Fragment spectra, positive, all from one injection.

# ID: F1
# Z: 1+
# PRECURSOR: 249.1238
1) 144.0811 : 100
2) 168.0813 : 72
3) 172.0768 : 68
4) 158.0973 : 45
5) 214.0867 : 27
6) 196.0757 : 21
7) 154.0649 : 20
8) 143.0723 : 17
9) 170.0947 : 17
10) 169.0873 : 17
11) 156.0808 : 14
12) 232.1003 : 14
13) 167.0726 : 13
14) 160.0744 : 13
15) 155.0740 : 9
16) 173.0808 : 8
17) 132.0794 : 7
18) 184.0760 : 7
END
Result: Peaks explained: 168.0813 C12H10N+, 144.0811 C10H10N+. Likely formula C13H16N2O3 ([M+H]+, ion C13H17N2O3+). Confidence 0.82. RT 107 s.
Chance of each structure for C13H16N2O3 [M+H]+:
- 0.26 2-amino-3-[2-(2-hydroxyethyl)-1H-indol-3-yl]propanoic acid, NC(Cc1c(CCO)[nH]c2ccccc12)C(=O)O
- 0.06 NC(CC12COCC1Nc1ccccc12)C(=O)O
- 0.04 NC(CC12CCOC1Nc1ccccc12)C(=O)O
- 0.04 NC(CC12OCCC1Nc1ccccc12)C(=O)O
- 0.60 none of these

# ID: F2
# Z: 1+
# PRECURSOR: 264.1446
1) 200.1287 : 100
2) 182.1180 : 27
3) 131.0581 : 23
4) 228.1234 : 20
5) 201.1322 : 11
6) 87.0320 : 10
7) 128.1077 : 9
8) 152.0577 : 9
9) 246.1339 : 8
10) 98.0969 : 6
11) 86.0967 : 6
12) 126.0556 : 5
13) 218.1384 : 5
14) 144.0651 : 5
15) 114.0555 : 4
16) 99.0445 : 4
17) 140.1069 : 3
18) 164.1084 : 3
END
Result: Fragments: 246.1339 C11H20NO5+, 228.1234 C11H18NO4+, 200.1287 C10H18NO3+, 182.1180 C10H16NO2+, 128.1077 C7H14NO+, 98.0969 C6H12N+. Likely formula C11H21NO6 ([M+H]+, ion C11H22NO6+). Class: Carboxylic acids and derivatives. Confidence 0.99. RT 28 s.
Chance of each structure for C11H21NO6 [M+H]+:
- 0.19 CC(C)CC(NCC(=O)C(O)C(O)CO)C(=O)O
- 0.16 CC(C)CC(NCC1(O)OCC(O)C1O)C(=O)O (in silico)
- 0.65 none of these

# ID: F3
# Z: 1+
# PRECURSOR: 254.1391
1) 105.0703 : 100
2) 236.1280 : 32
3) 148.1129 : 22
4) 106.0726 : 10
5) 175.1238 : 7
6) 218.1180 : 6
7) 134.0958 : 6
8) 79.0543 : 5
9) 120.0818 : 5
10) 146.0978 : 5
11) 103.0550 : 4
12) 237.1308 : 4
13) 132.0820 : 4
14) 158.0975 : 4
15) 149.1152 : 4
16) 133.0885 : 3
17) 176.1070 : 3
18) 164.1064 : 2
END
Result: Assigned ions: 236.1280 C13H18NO3+, 148.1129 C10H14N+, 105.0703 C8H9+. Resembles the [M+H]+ spectrum of a known compound (OCC(O)C(O)C(O)CNCCc1ccccc1, m/z 256.1543); the precursor differs by -H2. Formula C13H19NO4, [M+H]+. Reads as two fewer hydrogens (one more ring or double bond). The formula is firmer than the structure. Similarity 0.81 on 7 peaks. RT 71 s.

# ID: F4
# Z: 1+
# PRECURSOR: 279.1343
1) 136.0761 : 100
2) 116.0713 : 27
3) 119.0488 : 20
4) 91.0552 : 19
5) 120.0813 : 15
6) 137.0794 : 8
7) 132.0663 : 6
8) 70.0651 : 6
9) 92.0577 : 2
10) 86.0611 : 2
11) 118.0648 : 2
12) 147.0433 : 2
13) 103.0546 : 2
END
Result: Fragment formulas: 136.0761 C8H10NO+, 119.0488 C8H7O+, 116.0713 C5H10NO2+, 91.0552 C7H7+. C14H18N2O4, [M+H]+: tyrosyl-proline or an isomer (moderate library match). C1CCN(C(=O)C(N)Cc2ccc(O)cc2)C1C(=O)O. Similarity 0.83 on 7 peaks. RT 66 s.

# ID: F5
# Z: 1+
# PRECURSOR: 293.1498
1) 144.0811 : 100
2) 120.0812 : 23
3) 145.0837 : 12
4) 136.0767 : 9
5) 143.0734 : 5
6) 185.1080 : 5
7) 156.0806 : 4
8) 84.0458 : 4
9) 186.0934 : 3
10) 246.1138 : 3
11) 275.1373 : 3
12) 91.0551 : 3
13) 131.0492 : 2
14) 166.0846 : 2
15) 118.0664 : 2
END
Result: Peaks explained: 144.0811 C10H10N+, 120.0812 C8H10N+. Tentative composition C15H21N2O4+. Confidence 0.66. RT 136 s.
Chance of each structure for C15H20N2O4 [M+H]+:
- 0.15 NCCc1cn(C2OC(CO)C(O)C2O)c2ccccc12 (in silico)
- 0.85 none of these

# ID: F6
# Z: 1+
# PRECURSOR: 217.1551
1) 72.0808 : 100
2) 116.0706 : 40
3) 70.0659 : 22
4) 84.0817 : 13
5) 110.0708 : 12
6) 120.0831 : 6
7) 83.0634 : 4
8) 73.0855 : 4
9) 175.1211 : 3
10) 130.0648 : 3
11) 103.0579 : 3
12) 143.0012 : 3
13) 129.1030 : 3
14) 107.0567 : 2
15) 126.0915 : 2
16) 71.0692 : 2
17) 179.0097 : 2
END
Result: Fragment formulas: 116.0706 C5H10NO2+, 72.0808 C4H10N+, 70.0659 C4H8N+. Likely formula C10H20N2O3 ([M+H]+, ion C10H21N2O3+). Confidence 0.95. RT 32 s.
Chance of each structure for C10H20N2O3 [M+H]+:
- 0.16 Valylvaline, CC(C)C(N)C(=O)NC(C(=O)O)C(C)C
- 0.84 none of these

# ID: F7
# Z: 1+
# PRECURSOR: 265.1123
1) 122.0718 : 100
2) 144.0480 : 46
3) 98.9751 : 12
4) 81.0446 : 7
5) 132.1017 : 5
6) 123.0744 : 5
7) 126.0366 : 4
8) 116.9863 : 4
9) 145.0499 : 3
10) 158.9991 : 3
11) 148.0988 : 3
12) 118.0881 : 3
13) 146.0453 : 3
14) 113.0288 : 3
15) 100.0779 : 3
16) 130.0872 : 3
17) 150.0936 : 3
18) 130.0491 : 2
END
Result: Main product ions: 144.0480 C6H10NOS+, 122.0718 C6H8N3+, 81.0446 C4H5N2+. The ion is C12H17N4OS+. Class: Diazines. Confidence 1.00. RT 15 s.

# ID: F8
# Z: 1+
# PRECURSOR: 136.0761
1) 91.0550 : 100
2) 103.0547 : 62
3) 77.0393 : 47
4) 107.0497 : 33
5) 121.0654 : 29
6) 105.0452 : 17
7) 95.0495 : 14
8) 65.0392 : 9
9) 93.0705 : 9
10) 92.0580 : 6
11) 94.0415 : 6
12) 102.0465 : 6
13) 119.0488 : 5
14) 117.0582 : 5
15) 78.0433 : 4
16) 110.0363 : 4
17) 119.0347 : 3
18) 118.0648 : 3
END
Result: The ion is C8H10NO+. May be an in-source fragment. Confidence 1.00. RT 22 s.

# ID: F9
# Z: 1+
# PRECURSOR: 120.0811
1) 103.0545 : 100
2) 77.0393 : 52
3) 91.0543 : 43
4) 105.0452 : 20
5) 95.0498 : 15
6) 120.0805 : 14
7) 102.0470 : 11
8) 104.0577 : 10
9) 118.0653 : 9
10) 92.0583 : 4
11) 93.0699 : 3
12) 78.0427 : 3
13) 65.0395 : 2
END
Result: Assigned ions: 103.0545 C8H7+, 91.0543 C7H7+, 77.0393 C6H5+. The ion is C8H10N+. Confidence 1.00. RT 37 s.

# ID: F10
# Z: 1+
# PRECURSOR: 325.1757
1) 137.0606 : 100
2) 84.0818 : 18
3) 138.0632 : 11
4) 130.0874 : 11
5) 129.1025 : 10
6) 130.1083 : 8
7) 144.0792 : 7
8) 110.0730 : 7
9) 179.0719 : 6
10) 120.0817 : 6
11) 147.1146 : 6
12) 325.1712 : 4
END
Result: Main product ions: 137.0606 C8H9O2+, 130.0874 C6H12NO2+, 129.1025 C6H13N2O+, 120.0817 C8H10N+, 84.0818 C5H10N+. Likely formula C16H24N2O5 ([M+H]+, ion C16H25N2O5+). Class: Carboxylic acids and derivatives. Confidence 0.90. RT 95 s.

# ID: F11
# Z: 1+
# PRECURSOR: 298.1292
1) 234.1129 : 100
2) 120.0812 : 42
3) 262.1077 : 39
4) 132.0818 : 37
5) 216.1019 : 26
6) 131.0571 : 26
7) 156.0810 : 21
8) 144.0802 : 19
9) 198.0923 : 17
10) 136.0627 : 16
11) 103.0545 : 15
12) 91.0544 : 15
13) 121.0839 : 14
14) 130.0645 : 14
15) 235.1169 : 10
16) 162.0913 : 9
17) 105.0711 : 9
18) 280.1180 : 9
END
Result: Fragment formulas: 262.1077 C14H16NO4+, 234.1129 C13H16NO3+, 132.0818 C9H10N+, 120.0812 C8H10N+. Likely formula C14H19NO6 ([M+H]+, ion C14H20NO6+). Confidence 0.99. RT 47 s.
Chance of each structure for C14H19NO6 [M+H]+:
- 0.28 O=C(O)C(Cc1ccccc1)NCC1(O)OCC(O)C1O
- 0.05 O=CC(NC(Cc1ccccc1)C(=O)O)C(O)C(O)CO (in silico)
- 0.03 O=C(O)C(Cc1ccccc1)N=CC(O)C(O)C(O)CO (in silico)
- 0.64 none of these

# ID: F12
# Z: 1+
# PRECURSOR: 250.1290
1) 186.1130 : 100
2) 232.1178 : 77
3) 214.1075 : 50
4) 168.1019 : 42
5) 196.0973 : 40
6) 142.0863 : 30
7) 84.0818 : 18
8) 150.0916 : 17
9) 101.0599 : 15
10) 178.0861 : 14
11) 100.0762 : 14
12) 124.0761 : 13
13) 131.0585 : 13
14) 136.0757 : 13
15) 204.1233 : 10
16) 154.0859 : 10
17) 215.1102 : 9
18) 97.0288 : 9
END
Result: Fragments: 232.1178 C10H18NO5+, 214.1075 C10H16NO4+, 186.1130 C9H16NO3+, 168.1019 C9H14NO2+. Likely formula C10H19NO6 ([M+H]+, ion C10H20NO6+). Confidence 0.94. RT 19 s.
Chance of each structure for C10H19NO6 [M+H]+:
- 0.10 CC(C)C(NCC(=O)C(O)C(O)CO)C(=O)O
- 0.06 CC(C)C(NCC1(O)OCC(O)C1O)C(=O)O (in silico)
- 0.03 CC(C)C(NC(C=O)C(O)C(O)CO)C(=O)O (in silico)
- 0.81 none of these

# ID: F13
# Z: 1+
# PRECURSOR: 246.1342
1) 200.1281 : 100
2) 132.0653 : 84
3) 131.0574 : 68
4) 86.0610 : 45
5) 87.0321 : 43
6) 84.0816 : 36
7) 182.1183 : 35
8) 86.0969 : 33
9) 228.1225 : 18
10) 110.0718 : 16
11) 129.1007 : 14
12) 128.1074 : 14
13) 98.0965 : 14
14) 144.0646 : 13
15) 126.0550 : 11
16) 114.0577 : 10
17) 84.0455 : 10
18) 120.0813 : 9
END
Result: Main product ions: 200.1281 C10H18NO3+, 132.0653 C5H10NO3+. Likely formula C11H19NO5 ([M+H]+, ion C11H20NO5+). Confidence 0.89. RT 30 s.
Chance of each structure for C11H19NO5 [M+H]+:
- 0.30 CC(C)CC(C(=O)O)N1CC(O)CC1C(=O)O
- 0.06 CCC(C)C(C(=O)O)N1CC(O)CC1C(=O)O (in silico)
- 0.64 none of these

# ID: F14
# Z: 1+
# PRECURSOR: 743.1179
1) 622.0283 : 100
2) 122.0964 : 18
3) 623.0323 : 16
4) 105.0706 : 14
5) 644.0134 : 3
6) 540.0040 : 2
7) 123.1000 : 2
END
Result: Fragments: 622.0283 C20H12N7O17+, 122.0964 C8H12N+. Ion C25H24FN8O18+; neutral C25H23FN8O18, RDBE 18; structure open. RT 52 s.

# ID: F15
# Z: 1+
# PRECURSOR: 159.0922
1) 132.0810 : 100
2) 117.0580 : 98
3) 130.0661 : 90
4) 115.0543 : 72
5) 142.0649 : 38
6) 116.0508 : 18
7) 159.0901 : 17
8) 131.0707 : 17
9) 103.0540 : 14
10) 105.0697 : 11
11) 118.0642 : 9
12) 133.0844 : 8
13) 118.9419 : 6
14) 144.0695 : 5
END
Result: Assigned ions: 132.0810 C9H10N+, 130.0661 C9H8N+. Likely formula C10H10N2 ([M+H]+, ion C10H11N2+). Confidence 0.94. RT 78 s.
Chance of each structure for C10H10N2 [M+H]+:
- 0.39 1,2,3,4-tetrahydropyrrolo[2,3-b]indole, c1ccc2c3c([nH]c2c1)NCC3
- 0.10 3-(aziridin-2-yl)-1H-indole, c1ccc2c(C3CN3)c[nH]c2c1
- 0.06 2-(1H-indol-3-yl)ethanimine, N=CCc1c[nH]c2ccccc12
- 0.45 none of these

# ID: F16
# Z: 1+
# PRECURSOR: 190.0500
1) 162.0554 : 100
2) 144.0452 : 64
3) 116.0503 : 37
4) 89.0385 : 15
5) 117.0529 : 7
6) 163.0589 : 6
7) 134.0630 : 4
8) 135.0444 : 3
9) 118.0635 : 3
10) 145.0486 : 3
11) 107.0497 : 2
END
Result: The precursor loses CO (carbon monoxide) to 162.0554, CH2O2 (formic acid (or H2O + CO)) to 144.0452. Neutral formula C10H7NO3 ([M+H]+); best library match Kynurenic acid, SMILES O=C(O)c1cc(=O)c2ccccc2[nH]1. Ambiguous: 1-oxo-1,2-dihydroisoquinoline-3-carboxylic acid (O=C(O)c1cc2ccccc2c(=O)[nH]1) fits too. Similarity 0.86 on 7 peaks. RT 131 s.

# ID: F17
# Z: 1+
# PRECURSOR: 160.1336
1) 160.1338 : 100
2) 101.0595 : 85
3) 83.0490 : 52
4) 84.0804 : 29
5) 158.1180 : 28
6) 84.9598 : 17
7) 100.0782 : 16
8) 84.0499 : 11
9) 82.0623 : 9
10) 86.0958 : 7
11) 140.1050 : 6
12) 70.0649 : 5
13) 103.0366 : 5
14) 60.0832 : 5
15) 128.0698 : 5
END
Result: Fragments: 101.0595 C5H9O2+, 86.0958 C5H12N+, 84.0804 C5H10N+, 83.0490 C5H7O+, 70.0649 C4H8N+. The ion is C8H18NO2+. Confidence 1.00. RT 16 s.

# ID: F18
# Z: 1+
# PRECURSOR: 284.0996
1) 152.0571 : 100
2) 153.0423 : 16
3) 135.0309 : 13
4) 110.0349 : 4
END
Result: Peaks explained: 152.0571 C5H6N5O+, 135.0309 C5H3N4O+. Likely formula C10H13N5O5 ([M+H]+, ion C10H14N5O5+). Class: Purine nucleosides. Confidence 1.00. RT 28 s.
Chance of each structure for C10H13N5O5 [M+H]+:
- 0.43 Guanosine, Nc1nc2c(ncn2C2OC(CO)C(O)C2O)c(=O)[nH]1
- 0.57 none of these

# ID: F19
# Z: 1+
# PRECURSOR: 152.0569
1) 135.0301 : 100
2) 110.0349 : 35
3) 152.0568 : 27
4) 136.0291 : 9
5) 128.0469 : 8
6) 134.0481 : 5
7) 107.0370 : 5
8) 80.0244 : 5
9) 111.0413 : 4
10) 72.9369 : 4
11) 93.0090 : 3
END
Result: Main product ions: 135.0301 C5H3N4O+, 110.0349 C4H4N3O+, 80.0244 C3H2N3+. The ion is C5H6N5O+. Class: Imidazopyrimidines. Confidence 1.00. RT 28 s.

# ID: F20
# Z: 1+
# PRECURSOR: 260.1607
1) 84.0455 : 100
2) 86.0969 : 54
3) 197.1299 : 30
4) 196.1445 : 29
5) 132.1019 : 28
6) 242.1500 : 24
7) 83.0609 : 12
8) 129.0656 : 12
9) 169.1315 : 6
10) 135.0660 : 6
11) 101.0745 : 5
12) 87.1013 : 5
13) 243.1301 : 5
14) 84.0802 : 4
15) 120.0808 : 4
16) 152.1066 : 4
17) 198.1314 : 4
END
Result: Fragments: 197.1299 C10H17N2O2+, 196.1445 C10H18N3O+, 86.0969 C5H12N+, 84.0455 C4H6NO+. Likely formula C11H21N3O4 ([M+H]+, ion C11H22N3O4+). Confidence 0.96. RT 46 s.
Chance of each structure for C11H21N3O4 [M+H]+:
- 0.10 Gln-Ile, CCC(C)C(NC(=O)C(N)CCC(N)=O)C(=O)O
- 0.06 Gln-Leu, CC(C)CC(NC(=O)C(N)CCC(N)=O)C(=O)O
- 0.84 none of these

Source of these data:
Organism: Acinonyx jubatus
Acquired on: maXis
Study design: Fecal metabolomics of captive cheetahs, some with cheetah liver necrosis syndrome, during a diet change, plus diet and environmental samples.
Run details: health: healthy; material: feces
Project: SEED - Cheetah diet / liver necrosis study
